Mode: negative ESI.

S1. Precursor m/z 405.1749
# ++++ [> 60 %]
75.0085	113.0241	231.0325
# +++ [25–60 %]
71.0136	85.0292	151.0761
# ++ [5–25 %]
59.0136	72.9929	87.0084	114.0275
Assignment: Ion C18H29O10-, likely [M-H]- of C18H30O10; structure open. Confidence 0.97. Elutes at 6.8 min. Collision energy 35.
Peak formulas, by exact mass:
151.0761: C9H11O2-
113.0241: C5H5O3-
87.0084: C3H3O3-
85.0292: C4H5O2-
75.0085: C2H3O3-
72.9929: C2HO3-
71.0136: C3H3O2-
59.0136: C2H3O2-

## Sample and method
Instrument: Thermo Orbitrap Exploris 480
Study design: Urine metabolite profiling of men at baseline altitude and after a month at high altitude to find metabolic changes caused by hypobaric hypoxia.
Run type: pooled QC
This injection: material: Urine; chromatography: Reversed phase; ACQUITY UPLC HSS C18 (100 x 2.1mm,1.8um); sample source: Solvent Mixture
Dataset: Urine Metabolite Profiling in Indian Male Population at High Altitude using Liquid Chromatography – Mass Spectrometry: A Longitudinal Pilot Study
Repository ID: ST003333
